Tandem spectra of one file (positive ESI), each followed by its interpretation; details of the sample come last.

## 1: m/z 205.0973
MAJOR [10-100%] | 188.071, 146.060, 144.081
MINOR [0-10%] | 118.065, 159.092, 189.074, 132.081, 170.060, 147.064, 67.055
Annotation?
C11H12N2O2, seen as [M+H]+. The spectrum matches Tryptophan, NC(Cc1c[nH]c2ccccc12)C(=O)O (MSI level 2). Ambiguous: O=C(O)CNCc1c[nH]c2ccccc12 fits too. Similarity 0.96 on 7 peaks. Eluted at 57 s.
Peak formulas, by exact mass: 118.065 = C8H8N+ (loss of C3H5NO2); 132.081 = C9H10N+ (loss of C2H3NO2); 144.081 = C10H10N+ (loss of CH3NO2); 146.060 = C9H8NO+ (loss of C2H5NO); 159.092 = C10H11N2+ (loss of CH2O2); 170.060 = C11H8NO+ (loss of H2O + NH3); 188.071 = C11H10NO2+ (loss of NH3)

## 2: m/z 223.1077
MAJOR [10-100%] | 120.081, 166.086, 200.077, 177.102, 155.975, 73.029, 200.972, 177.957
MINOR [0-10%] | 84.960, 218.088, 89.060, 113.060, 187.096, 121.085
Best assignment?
Formula C11H14N2O3, ion [M+H]+. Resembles Glycyl-L-phenylalanine (NCC(=O)NC(Cc1ccccc1)C(=O)O) but not peak for peak; possibly an isomer. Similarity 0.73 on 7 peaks. Eluted at 59 s.
Peak formulas, by exact mass: 120.081 = C8H10N+; 166.086 = C9H12NO2+ (loss of C2H3NO); 177.102 = C10H13N2O+ (loss of CH2O2)

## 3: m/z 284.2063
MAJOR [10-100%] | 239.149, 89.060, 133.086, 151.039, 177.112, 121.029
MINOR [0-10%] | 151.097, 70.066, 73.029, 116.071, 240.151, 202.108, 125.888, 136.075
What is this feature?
Ion C12H30NO6+, likely [M+NH4]+ of C12H26O6; structure open. Estimated probability 0.91. Eluted at 62 s.
Ranked candidates for C12H26O6 [M+NH4]+: 3,6,9,12,15-Pentaoxaheptadecan-1-ol, CCOCCOCCOCCOCCOCCO 0.54; none of these 0.46
Peak formulas, by exact mass: 73.029 = C3H5O2+; 89.060 = C4H9O2+; 133.086 = C6H13O3+; 151.097 = C6H15O4+; 239.149 = C10H23O6+ (loss of C2H7N)

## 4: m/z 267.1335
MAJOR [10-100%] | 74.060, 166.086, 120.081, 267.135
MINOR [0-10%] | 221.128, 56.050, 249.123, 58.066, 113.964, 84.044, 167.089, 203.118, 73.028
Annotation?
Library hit: H-Thr-Phe-OH; C13H18N2O4; [M+H]+; CC(O)C(N)C(=O)NC(Cc1ccccc1)C(=O)O. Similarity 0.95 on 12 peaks. Eluted at 63 s.
Peak formulas, by exact mass: 56.050 = C3H6N+; 58.066 = C3H8N+; 73.028 = C3H5O2+; 74.060 = C3H8NO+; 84.044 = C4H6NO+; 120.081 = C8H10N+ phenylalanine immonium; 166.086 = C9H12NO2+ (*NC(Cc1ccccc1)C(=O)O); 203.118 = C12H15N2O+ (loss of CH2O2 + H2O); 221.128 = C12H17N2O2+ (loss of CH2O2); 249.123 = C13H17N2O3+ (loss of H2O); 267.135 = C13H19N2O4+ precursor

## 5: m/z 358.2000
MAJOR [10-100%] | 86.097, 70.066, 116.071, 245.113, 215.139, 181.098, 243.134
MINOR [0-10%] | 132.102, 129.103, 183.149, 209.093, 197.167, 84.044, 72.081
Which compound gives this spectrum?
Ion C16H28N3O6+, likely [M+H]+ of C16H27N3O6; structure open. Estimated probability 0.95. Eluted at 64 s.
Peak formulas, by exact mass: 70.066 = C4H8N+; 72.081 = C4H10N+; 84.044 = C4H6NO+; 86.097 = C5H12N+; 116.071 = C5H10NO2+; 129.103 = C6H13N2O+; 132.102 = C6H14NO2+; 181.098 = C9H13N2O2+; 183.149 = C10H19N2O+; 209.093 = C10H13N2O3+; 215.139 = C10H19N2O3+; 243.134 = C11H19N2O4+; 245.113 = C10H17N2O5+

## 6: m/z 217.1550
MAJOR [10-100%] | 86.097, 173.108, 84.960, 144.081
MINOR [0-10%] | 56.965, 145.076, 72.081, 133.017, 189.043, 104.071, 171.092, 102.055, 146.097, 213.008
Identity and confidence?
Ion C10H21N2O3+, likely [M+H]+ of C10H20N2O3; structure open. Likely class: Carboxylic acids and derivatives. Estimated probability 0.96. Eluted at 72 s.
Peak formulas, by exact mass: 72.081 = C4H10N+; 86.097 = C5H12N+; 102.055 = C4H8NO2+; 104.071 = C4H10NO2+; 146.097 = C10H12N+ (loss of H9NO3)

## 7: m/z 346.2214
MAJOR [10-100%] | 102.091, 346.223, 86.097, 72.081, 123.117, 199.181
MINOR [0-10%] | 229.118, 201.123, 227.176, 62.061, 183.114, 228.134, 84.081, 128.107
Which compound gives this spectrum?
Ion C17H32NO6+, likely [M+H]+ of C17H31NO6; structure open. Estimated probability 0.91. Eluted at 72 s.
Ranked candidates for C17H31NO6 [M+H]+: CC1(C)CC(OC(=O)CCC(=O)OCCO)CC(C)(C)N1CCO (in silico) 0.16; CC1(C)CC(OCCOC(=O)CCC(=O)O)CC(C)(C)N1CCO (in silico) 0.05; none of these 0.79
Peak formulas, by exact mass: 62.061 = C2H8NO+; 72.081 = C4H10N+; 86.097 = C5H12N+; 102.091 = C5H12NO+; 123.117 = C9H15+; 346.223 = C17H32NO6+ precursor

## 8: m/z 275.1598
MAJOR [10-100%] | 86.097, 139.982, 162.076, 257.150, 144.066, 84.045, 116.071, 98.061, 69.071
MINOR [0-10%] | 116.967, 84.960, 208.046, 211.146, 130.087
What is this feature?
Ion C12H23N2O5+, likely [M+H]+ of C12H22N2O5; structure open. Estimated probability 1.00. Eluted at 76 s.
Ranked candidates for C12H22N2O5 [M+H]+: 2-[[(2S)-2-amino-3-methylpentanoyl]amino]hexanedioic acid, CCC(C)C(N)C(=O)NC(CCCC(=O)O)C(=O)O (in silico) 0.08; CCC(C)C(N)C(=O)NC(C(=O)O)C(C)CC(=O)O (in silico) 0.04; none of these 0.88
Peak formulas, by exact mass: 69.071 = C5H9+; 84.045 = C4H6NO+; 86.097 = C5H12N+; 98.061 = C5H8NO+; 116.071 = C5H10NO2+; 130.087 = C6H12NO2+; 144.066 = C6H10NO3+; 162.076 = C6H12NO4+; 211.146 = C11H19N2O2+ (loss of CH2O2 + H2O); 257.150 = C12H21N2O4+ (loss of H2O)

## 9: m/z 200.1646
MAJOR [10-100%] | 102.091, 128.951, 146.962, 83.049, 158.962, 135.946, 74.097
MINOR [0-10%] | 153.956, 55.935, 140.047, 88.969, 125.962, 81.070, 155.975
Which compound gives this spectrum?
The ion is C11H22NO2+. Estimated probability 0.93. Eluted at 80 s.
Peak formulas, by exact mass: 81.070 = C6H9+; 83.049 = C5H7O+

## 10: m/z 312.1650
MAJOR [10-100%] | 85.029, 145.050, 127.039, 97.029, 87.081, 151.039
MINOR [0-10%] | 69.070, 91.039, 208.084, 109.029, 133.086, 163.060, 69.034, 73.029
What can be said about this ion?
Ion C12H26NO8+, likely [M+NH4]+ of C12H22O8; structure open. Estimated probability 0.98. Eluted at 82 s.
Peak formulas, by exact mass: 69.034 = C4H5O+; 69.070 = C5H9+; 73.029 = C3H5O2+; 85.029 = C4H5O2+; 87.081 = C5H11O+; 91.039 = C3H7O3+; 97.029 = C5H5O2+; 109.029 = C6H5O2+; 127.039 = C6H7O3+; 133.086 = C6H13O3+; 145.050 = C6H9O4+; 151.039 = C8H7O3+; 163.060 = C6H11O5+

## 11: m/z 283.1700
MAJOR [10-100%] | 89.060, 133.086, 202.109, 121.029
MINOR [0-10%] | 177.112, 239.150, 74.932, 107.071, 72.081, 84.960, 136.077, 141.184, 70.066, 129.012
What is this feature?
No annotation. Eluted at 83 s.

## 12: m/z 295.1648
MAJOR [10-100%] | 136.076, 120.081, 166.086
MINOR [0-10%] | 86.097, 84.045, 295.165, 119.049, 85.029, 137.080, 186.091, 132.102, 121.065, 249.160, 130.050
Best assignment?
H-Tyr-Leu-OH, C15H22N2O4, [M+H]+, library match (level 2). SMILES CC(C)CC(NC(=O)C(N)Cc1ccc(O)cc1)C(=O)O No standard was run, so an isomer is possible. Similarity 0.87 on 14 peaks. Eluted at 84 s.
Peak formulas, by exact mass: 84.045 = C4H6NO+; 86.097 = C5H12N+; 119.049 = C8H7O+; 120.081 = C8H10N+; 121.065 = C8H9O+; 132.102 = C6H14NO2+; 136.076 = C8H10NO+; 166.086 = C9H12NO2+; 249.160 = C14H21N2O2+ (loss of CH2O2); 295.165 = C15H23N2O4+ precursor

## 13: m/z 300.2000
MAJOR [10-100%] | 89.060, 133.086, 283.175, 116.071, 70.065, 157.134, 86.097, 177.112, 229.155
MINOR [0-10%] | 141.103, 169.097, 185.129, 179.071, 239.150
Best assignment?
The ion is C12H30NO7+. Estimated probability 1.00. Eluted at 84 s.
Peak formulas, by exact mass: 89.060 = C4H9O2+; 133.086 = C6H13O3+; 283.175 = C12H27O7+ (loss of NH3)

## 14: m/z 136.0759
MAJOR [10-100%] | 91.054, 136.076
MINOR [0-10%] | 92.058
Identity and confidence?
The ion is C8H10NO+. Estimated probability 1.00. Eluted at 88 s.
Peak formulas, by exact mass: 91.054 = C7H7+ (loss of CH3NO); 136.076 = C8H10NO+ precursor

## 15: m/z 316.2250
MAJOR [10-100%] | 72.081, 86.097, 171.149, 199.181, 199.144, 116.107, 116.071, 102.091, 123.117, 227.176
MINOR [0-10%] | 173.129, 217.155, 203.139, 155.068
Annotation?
Ion C15H30N3O4+, likely [M+H]+ of C15H29N3O4; structure open. Estimated probability 0.96. Eluted at 91 s.
Peak formulas, by exact mass: 72.081 = C4H10N+; 86.097 = C5H12N+; 102.091 = C5H12NO+; 116.071 = C5H10NO2+; 116.107 = C6H14NO+; 123.117 = C9H15+; 171.149 = C9H19N2O+; 173.129 = C8H17N2O2+; 199.144 = C10H19N2O2+; 199.181 = C11H23N2O+; 203.139 = C9H19N2O3+; 217.155 = C10H21N2O3+ (loss of C5H9NO); 227.176 = C12H23N2O2+ (loss of C3H7NO2)

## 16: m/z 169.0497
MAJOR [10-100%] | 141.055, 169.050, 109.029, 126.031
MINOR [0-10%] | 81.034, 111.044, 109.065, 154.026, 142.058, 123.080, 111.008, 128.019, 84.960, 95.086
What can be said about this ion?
Ion C8H9O4+, likely [M+H]+ of C8H8O4; structure open. Estimated probability 0.83. Eluted at 91 s.
Ranked candidates for C8H8O4 [M+H]+: 2,6-Dimethoxyquinone, COC1=CC(=O)C=C(OC)C1=O 0.30; 2,5-Dimethoxy-1,4-benzoquinone, COC1=CC(=O)C(OC)=CC1=O 0.17; 4,5-dimethoxycyclohexa-3,5-diene-1,2-dione, COC1=CC(=O)C(=O)C=C1OC 0.09; 3,5-dimethoxycyclohexa-3,5-diene-1,2-dione, COC1=CC(=O)C(=O)C(OC)=C1 0.05; none of these 0.39
Peak formulas, by exact mass: 81.034 = C5H5O+ (loss of C3H4O3); 109.029 = C6H5O2+ (loss of C2H4O2); 111.044 = C6H7O2+ (loss of C2H2O2); 126.031 = C6H6O3+•; 141.055 = C7H9O3+ (loss of CO); 169.050 = C8H9O4+ precursor

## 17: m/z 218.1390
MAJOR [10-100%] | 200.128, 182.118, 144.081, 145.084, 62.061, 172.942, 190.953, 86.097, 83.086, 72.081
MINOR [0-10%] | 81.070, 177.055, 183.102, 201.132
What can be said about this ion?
The ion is C10H20NO4+. Estimated probability 1.00. Eluted at 92 s.
Peak formulas, by exact mass: 62.061 = C2H8NO+; 72.081 = C4H10N+; 81.070 = C6H9+; 83.086 = C6H11+; 86.097 = C5H12N+; 182.118 = C10H16NO2+ (loss of 2 H2O); 183.102 = C10H15O3+ (loss of H2O + NH3); 200.128 = C10H18NO3+ (loss of H2O)

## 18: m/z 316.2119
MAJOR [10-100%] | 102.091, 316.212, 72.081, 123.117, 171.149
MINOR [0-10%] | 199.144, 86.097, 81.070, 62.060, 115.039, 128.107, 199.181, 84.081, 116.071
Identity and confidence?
Ion C16H30NO5+, likely [M+H]+ of C16H29NO5; structure open. Estimated probability 0.94. Eluted at 93 s.
Ranked candidates for C16H29NO5 [M+H]+: COC(=O)CCC(=O)OCCN1C(C)(C)CC(O)CC1(C)C 0.10; CC1(C)CC(OC(=O)CCCC(=O)O)CC(C)(C)N1CCO (in silico) 0.04; COC(=O)CCC(=O)OC1CC(C)(C)N(CCO)C(C)(C)C1 (in silico) 0.04; none of these 0.82
Peak formulas, by exact mass: 62.060 = C2H8NO+; 72.081 = C4H10N+; 81.070 = C6H9+; 86.097 = C5H12N+; 102.091 = C5H12NO+; 115.039 = C5H7O3+; 123.117 = C9H15+; 316.212 = C16H30NO5+ precursor

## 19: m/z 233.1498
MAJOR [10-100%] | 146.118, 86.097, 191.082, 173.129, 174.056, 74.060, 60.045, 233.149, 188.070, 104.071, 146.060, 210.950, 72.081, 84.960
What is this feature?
Ion C10H21N2O4+, likely [M+H]+ of C10H20N2O4; structure open. Estimated probability 0.95. Eluted at 95 s.
Peak formulas, by exact mass: 60.045 = C2H6NO+; 72.081 = C4H10N+; 74.060 = C3H8NO+; 86.097 = C5H12N+; 104.071 = C4H10NO2+; 146.118 = C7H16NO2+ (loss of C3H5NO2); 173.129 = C8H17N2O2+ (loss of C2H4O2); 233.149 = C10H21N2O4+ precursor

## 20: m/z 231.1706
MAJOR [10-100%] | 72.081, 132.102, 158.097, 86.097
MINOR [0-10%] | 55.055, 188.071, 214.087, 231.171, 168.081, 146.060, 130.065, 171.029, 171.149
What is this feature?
Ion C11H23N2O3+, likely [M+H]+ of C11H22N2O3; structure open. Estimated probability 1.00. Eluted at 96 s.
Ranked candidates for C11H22N2O3 [M+H]+: Valylleucine, CC(C)CC(NC(=O)C(N)C(C)C)C(=O)O 0.18; ValylIsoleucine, CCC(C)C(NC(=O)C(N)C(C)C)C(=O)O 0.06; none of these 0.76
Peak formulas, by exact mass: 55.055 = C4H7+; 72.081 = C4H10N+; 86.097 = C5H12N+; 132.102 = C6H14NO2+ (loss of C5H9NO); 231.171 = C11H23N2O3+ precursor

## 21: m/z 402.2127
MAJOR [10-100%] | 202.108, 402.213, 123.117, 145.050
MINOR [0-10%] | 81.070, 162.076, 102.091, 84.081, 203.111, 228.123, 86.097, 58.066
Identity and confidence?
Ion C19H32NO8+, likely [M+H]+ of C19H31NO8; structure open. Estimated probability 0.98. Eluted at 97 s.
Ranked candidates for C19H31NO8 [M+H]+: CC1(C)CC(OC(=O)CCC(=O)O)CC(C)(C)N1CCOC(=O)CCC(=O)O (in silico) 0.22; none of these 0.78
Peak formulas, by exact mass: 81.070 = C6H9+; 84.081 = C5H10N+; 102.091 = C5H12NO+; 123.117 = C9H15+; 145.050 = C6H9O4+; 162.076 = C6H12NO4+; 202.108 = C9H16NO4+; 228.123 = C11H18NO4+; 402.213 = C19H32NO8+ precursor

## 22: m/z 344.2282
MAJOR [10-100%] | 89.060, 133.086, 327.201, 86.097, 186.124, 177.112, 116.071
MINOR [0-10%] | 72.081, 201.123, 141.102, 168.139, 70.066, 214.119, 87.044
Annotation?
C14H30O8, seen as [M+NH4]+; assigned to heptaethylene glycol, OCCOCCOCCOCCOCCOCCOCCO. Estimated probability 0.93. Eluted at 98 s.
Ranked candidates for C14H30O8 [M+NH4]+: heptaethylene glycol, OCCOCCOCCOCCOCCOCCOCCO 0.93; none of these 0.07
Peak formulas, by exact mass: 89.060 = C4H9O2+ (*CCOCCO); 133.086 = C6H13O3+ (*CCOCCOCCO); 168.139 = C10H18NO+; 177.112 = C8H17O4+ (*CCOCCOCCOCCO); 327.201 = C14H31O8+ (loss of NH3)

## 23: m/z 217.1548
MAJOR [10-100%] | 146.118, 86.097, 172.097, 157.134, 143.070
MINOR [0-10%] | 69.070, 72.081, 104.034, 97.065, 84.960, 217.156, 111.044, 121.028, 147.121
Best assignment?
Ion C10H21N2O3+, likely [M+H]+ of C10H20N2O3; structure open. Estimated probability 0.96. Eluted at 100 s.
Peak formulas, by exact mass: 69.070 = C5H9+; 72.081 = C4H10N+; 86.097 = C5H12N+; 97.065 = C6H9O+; 104.034 = C3H6NO3+; 143.070 = C7H11O3+ (loss of C3H10N2); 146.118 = C7H16NO2+ (loss of C3H5NO); 157.134 = C8H17N2O+ (loss of C2H4O2); 172.097 = C8H14NO3+ (loss of C2H7N); 217.156 = C10H21N2O3+ precursor

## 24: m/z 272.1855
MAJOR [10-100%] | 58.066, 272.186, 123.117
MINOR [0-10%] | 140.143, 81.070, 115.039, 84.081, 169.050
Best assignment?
Ion C14H26NO4+, likely [M+H]+ of C14H25NO4; structure open. Estimated probability 0.98. Eluted at 101 s.
Ranked candidates for C14H25NO4 [M+H]+: COC(=O)CCC(=O)OC1CC(C)(C)NC(C)(C)C1 0.25; CC1(C)CC(OC(=O)CCCC(=O)O)CC(C)(C)N1 0.23; CC(CC(=O)OC1CC(C)(C)NC(C)(C)C1)C(=O)O 0.04; none of these 0.48
Peak formulas, by exact mass: 58.066 = C3H8N+; 81.070 = C6H9+; 84.081 = C5H10N+; 115.039 = C5H7O3+; 123.117 = C9H15+; 140.143 = C9H18N+; 272.186 = C14H26NO4+ precursor

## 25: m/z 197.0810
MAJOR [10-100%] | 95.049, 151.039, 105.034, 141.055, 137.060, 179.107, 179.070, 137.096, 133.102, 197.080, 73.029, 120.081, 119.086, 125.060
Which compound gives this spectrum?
Precursor ion composition C10H13O4+; no structure assigned. Eluted at 103 s.
Peak formulas, by exact mass: 73.029 = C3H5O2+; 95.049 = C6H7O+; 105.034 = C7H5O+ (loss of C3H8O3); 119.086 = C9H11+ (loss of CH2O4); 125.060 = C7H9O2+ (loss of C3H4O2); 137.060 = C8H9O2+ (loss of C2H4O2); 141.055 = C7H9O3+ (loss of C3H4O); 151.039 = C8H7O3+ (loss of C2H6O); 179.070 = C10H11O3+ (loss of H2O); 197.080 = C10H13O4+ precursor

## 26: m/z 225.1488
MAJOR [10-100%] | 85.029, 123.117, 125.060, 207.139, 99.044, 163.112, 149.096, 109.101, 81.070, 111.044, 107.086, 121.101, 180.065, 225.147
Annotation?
The ion is C13H21O3+. Estimated probability 1.00. Eluted at 104 s.
Peak formulas, by exact mass: 81.070 = C6H9+; 85.029 = C4H5O2+; 99.044 = C5H7O2+; 107.086 = C8H11+; 109.101 = C8H13+; 111.044 = C6H7O2+; 121.101 = C9H13+; 123.117 = C9H15+; 125.060 = C7H9O2+; 149.096 = C10H13O+ (loss of C3H8O2); 163.112 = C11H15O+ (loss of C2H6O2); 207.139 = C13H19O2+ (loss of H2O); 225.147 = C13H21O3+ precursor

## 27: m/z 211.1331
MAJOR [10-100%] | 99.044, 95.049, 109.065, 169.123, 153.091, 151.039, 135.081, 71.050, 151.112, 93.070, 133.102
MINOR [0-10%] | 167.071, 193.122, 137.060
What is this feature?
The ion is C12H19O3+. Estimated probability 1.00. Eluted at 105 s.
Peak formulas, by exact mass: 71.050 = C4H7O+; 93.070 = C7H9+; 95.049 = C6H7O+; 99.044 = C5H7O2+; 109.065 = C7H9O+; 133.102 = C10H13+ (loss of C2H6O3); 135.081 = C9H11O+ (loss of C3H8O2); 137.060 = C8H9O2+ (loss of C4H10O); 151.112 = C10H15O+ (loss of C2H4O2); 153.091 = C9H13O2+ (loss of C3H6O); 167.071 = C9H11O3+ (loss of C3H8); 169.123 = C10H17O2+ (loss of C2H2O); 193.122 = C12H17O2+ (loss of H2O)

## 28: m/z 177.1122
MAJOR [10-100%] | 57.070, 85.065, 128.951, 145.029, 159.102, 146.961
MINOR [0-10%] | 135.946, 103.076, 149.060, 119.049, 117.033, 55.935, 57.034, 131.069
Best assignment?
Ion C8H17O4+, likely [M+H]+ of C8H16O4; structure open. Estimated probability 0.95. Eluted at 107 s.
Ranked candidates for C8H16O4 [M+H]+: pentanoic acid 2,3-dihydroxy-propyl ester, CCCCC(=O)OCC(O)CO 0.26; 1,3-dihydroxypropan-2-yl 3-methylbutanoate, CC(C)CC(=O)OC(CO)CO 0.19; 3-(3-methylbutyryl)-glycerol, CC(C)CC(=O)OCC(O)CO 0.07; 1,3-dihydroxypropan-2-yl 2-methylbutanoate, CCC(C)C(=O)OC(CO)CO 0.04; none of these 0.44
Peak formulas, by exact mass: 57.034 = C3H5O+; 57.070 = C4H9+; 85.065 = C5H9O+ (loss of C3H8O3); 103.076 = C5H11O2+ (loss of C3H6O2); 159.102 = C8H15O3+ (loss of H2O)

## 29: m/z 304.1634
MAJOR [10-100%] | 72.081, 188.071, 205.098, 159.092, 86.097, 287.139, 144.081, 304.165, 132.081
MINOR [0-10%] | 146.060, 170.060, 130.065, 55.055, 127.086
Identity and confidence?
Val-trp, C16H21N3O3, [M+H]+, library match (level 2). SMILES CC(C)C(N)C(=O)NC(Cc1c[nH]c2ccccc12)C(=O)O. Eluted at 107 s.
Peak formulas, by exact mass: 55.055 = C4H7+; 72.081 = C4H10N+ valine immonium; 86.097 = C5H12N+; 127.086 = C6H11N2O+; 130.065 = C9H8N+ indolylmethyl (quinolinium); 132.081 = C9H10N+ (*Cc1c[nH]c2ccccc12); 144.081 = C10H10N+; 146.060 = C9H8NO+; 159.092 = C10H11N2+ tryptophan immonium; 170.060 = C11H8NO+; 188.071 = C11H10NO2+ (*C(Cc1c[nH]c2ccccc12)C(=O)O); 205.098 = C11H13N2O2+ (*NC(Cc1c[nH]c2ccccc12)C(=O)O); 287.139 = C16H19N2O3+ (loss of NH3); 304.165 = C16H22N3O3+ precursor

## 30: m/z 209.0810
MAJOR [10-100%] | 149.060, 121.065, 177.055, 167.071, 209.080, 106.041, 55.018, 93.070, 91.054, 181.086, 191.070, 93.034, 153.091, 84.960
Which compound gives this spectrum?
The ion is best explained as C11H13O4+. Eluted at 109 s.
Peak formulas, by exact mass: 55.018 = C3H3O+; 91.054 = C7H7+; 93.034 = C6H5O+; 93.070 = C7H9+; 106.041 = C7H6O+•; 121.065 = C8H9O+ (loss of C3H4O3); 149.060 = C9H9O2+ (loss of C2H4O2); 153.091 = C9H13O2+ (loss of C2O2); 167.071 = C9H11O3+ (loss of C2H2O); 177.055 = C10H9O3+ (loss of CH4O); 181.086 = C10H13O3+ (loss of CO); 191.070 = C11H11O3+ (loss of H2O); 209.080 = C11H13O4+ precursor

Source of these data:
Source given for the study: environmental samples
MS platform: Q Exactive
Study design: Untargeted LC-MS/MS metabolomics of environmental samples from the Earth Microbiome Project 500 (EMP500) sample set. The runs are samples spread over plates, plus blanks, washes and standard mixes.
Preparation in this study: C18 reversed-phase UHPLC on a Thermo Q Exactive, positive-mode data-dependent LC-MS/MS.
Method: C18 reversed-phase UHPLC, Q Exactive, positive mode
Project: EMP 500 Metabolomics
Keywords: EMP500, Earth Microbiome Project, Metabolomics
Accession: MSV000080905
